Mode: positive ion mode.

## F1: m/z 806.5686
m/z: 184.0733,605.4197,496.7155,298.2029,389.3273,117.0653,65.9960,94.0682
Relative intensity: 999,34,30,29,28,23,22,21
ion: C5H15NO4P+,-,-,-,-,-,-,-
Interpretation: phosphatidylcholine; PC 38:6; C46H80NO8P; [M+H]+.

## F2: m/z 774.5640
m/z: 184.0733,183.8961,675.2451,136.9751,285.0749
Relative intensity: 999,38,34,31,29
ion: C5H15NO4P+,-,-,-,-
Interpretation: [M+H]+ of PC 34:2;O, C42H80NO9P. Estimated probability 0.92.

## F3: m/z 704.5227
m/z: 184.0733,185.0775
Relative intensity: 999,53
ion: C5H15NO4P+,-
Interpretation: phosphatidylcholine; PC 30:1; C38H74NO8P; [M+H]+.

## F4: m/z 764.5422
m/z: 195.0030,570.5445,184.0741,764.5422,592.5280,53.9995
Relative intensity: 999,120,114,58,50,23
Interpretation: Unknown.

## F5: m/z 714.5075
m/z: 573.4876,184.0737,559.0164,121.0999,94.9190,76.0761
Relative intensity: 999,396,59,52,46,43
ion: C37H65O4+,C5H15NO4P+,-,-,-,C3H10NO+
Interpretation: Composition C39H73NO8P+; not identified further. Estimated probability 0.99.

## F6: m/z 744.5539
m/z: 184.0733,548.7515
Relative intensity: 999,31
ion: C5H15NO4P+,-
Interpretation: Composition C41H79NO8P+; not identified further. Estimated probability 0.97.

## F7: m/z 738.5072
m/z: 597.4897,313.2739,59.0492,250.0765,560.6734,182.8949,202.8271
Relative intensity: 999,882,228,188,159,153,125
ion: C39H65O4+,C19H37O3+,C3H7O+,C13H15O3P+•,-,-,-
Interpretation: Level 3: PE 36:5 | C41H72NO8P | [M+H]+.

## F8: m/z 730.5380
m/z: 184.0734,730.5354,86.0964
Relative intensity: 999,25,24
ion: C5H15NO4P+,precursor,-
Interpretation: Composition C40H77NO8P+; not identified further. Class: Glycerophospholipids. Estimated probability 0.91.

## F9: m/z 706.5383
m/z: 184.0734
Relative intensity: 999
ion: C5H15NO4P+
Interpretation: Fragments are those of a phosphatidylcholine. Mass fits PC 30:0, C38H76NO8P, as [M+H]+.

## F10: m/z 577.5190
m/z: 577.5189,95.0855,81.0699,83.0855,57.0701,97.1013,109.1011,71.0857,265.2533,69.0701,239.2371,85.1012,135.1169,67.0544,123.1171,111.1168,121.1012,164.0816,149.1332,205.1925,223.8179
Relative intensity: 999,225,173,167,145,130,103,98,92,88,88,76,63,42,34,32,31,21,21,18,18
ion: precursor,C7H11+,C6H9+,C6H11+,C4H9+,C7H13+,C8H13+,C5H11+,C18H33O+,C5H9+,C16H31O+,C6H13+,C10H15+,C5H7+,C9H15+,C8H15+,C9H13+,-,C11H17+,-,-
Interpretation: Composition C37H69O4+; not identified further. Estimated probability 1.00.

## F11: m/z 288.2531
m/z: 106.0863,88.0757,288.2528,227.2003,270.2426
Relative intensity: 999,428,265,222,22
ion: C4H12NO2+,C4H10NO+,precursor,C14H27O2+ loss of C2H7NO,C16H32NO2+ loss of H2O
Interpretation: Lauryl diethanolamide, C16H33NO3, [M+H]+, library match (level 2). SMILES CCCCCCCCCCCC(=O)N(CCO)CCO Branching and double-bond position are not determined by this spectrum.

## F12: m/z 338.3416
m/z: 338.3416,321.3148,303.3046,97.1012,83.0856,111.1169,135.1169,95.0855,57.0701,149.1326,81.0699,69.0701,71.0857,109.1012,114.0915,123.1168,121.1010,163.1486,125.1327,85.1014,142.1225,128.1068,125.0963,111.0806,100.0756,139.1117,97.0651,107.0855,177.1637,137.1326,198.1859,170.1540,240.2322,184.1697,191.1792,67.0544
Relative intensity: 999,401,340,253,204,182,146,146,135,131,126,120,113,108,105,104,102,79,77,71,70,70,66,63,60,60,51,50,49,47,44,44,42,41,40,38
ion: precursor,C22H41O+ loss of NH3,C22H39+ loss of H2O + NH3,C7H13+,C6H11+,C8H15+,C10H15+,C7H11+,C4H9+,C11H17+,C6H9+,C5H9+,C5H11+,C8H13+,C6H12NO+,C9H15+,C9H13+,C12H19+,C9H17+,C6H13+,C8H16NO+,C7H14NO+,C8H13O+,C7H11O+,C5H10NO+,C9H15O+,C6H9O+,C8H11+,C13H21+,C10H17+,C12H24NO+,C10H20NO+,C15H30NO+ loss of C7H14,C11H22NO+,-,C5H7+
Interpretation: Lipid FA 22:1 amide (C22H43NO, [M+H]+), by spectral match.

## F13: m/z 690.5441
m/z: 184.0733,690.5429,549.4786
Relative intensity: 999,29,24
ion: C5H15NO4P+,precursor,-
Interpretation: Lipid: PC O-30:1 (C38H76NO7P, [M+H]+).

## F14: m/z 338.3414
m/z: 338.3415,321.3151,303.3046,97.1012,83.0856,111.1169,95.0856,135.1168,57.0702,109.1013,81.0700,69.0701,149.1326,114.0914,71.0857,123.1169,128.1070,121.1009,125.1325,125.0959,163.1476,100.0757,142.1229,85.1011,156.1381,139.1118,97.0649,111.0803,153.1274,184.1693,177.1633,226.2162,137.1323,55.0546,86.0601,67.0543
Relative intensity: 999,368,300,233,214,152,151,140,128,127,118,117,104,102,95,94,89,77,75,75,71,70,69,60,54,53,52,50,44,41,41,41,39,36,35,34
ion: precursor,C22H41O+ loss of NH3,C22H39+ loss of H2O + NH3,C7H13+,C6H11+,C8H15+,C7H11+,C10H15+,C4H9+,C8H13+,C6H9+,C5H9+,C11H17+,C6H12NO+,C5H11+,C9H15+,C7H14NO+,C9H13+,C9H17+,C8H13O+,C12H19+,C5H10NO+,C8H16NO+,C6H13+,C9H18NO+,C9H15O+,C6H9O+,C7H11O+,C10H17O+,C11H22NO+,C13H21+,C14H28NO+,C10H17+,-,C4H8NO+,C5H7+
Interpretation: FA 22:1 amide, C22H43NO, [M+H]+ (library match). The chain is known only by its carbons and double bonds.

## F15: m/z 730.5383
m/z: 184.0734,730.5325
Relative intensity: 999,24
ion: C5H15NO4P+,precursor
Interpretation: Composition C40H77NO8P+; not identified further. Estimated probability 0.91.

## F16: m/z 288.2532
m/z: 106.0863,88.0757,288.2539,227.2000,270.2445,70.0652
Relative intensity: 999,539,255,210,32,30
ion: C4H12NO2+,C4H10NO+,precursor,C14H27O2+ loss of C2H7NO,-,C4H8N+
Interpretation: Putatively Lauryl diethanolamide (C16H33NO3, [M+H]+): CCCCCCCCCCCC(=O)N(CCO)CCO Chain isomers are possible.

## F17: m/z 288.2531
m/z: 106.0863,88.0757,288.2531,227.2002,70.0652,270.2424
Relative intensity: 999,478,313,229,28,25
ion: C4H12NO2+,C4H10NO+,precursor,C14H27O2+ loss of C2H7NO,C4H8N+,C16H32NO2+ loss of H2O
Interpretation: Lauryl diethanolamide, C16H33NO3, [M+H]+, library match (level 2). SMILES OCCN(CCO)C(=O)CCCCCCCCCCC Branching and double-bond position are not determined by this spectrum.

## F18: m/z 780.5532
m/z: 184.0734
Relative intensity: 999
ion: C5H15NO4P+
Interpretation: phosphatidylcholine; PC 36:5; C44H78NO8P; [M+H]+. Sum composition; the individual chains are not resolved.

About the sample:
Organism or sample type: Homo sapiens
Mass spectrometer: Thermo Q Exactive Orbitrap
Study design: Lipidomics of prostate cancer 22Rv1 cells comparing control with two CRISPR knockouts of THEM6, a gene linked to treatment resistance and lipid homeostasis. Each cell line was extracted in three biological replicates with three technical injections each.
Run details: material: prostate cancer cells; extract: butanol-methanol 1:1; strain: 22Rv1; genotype: wild type control; condition: 22rv1_CTL
Dataset: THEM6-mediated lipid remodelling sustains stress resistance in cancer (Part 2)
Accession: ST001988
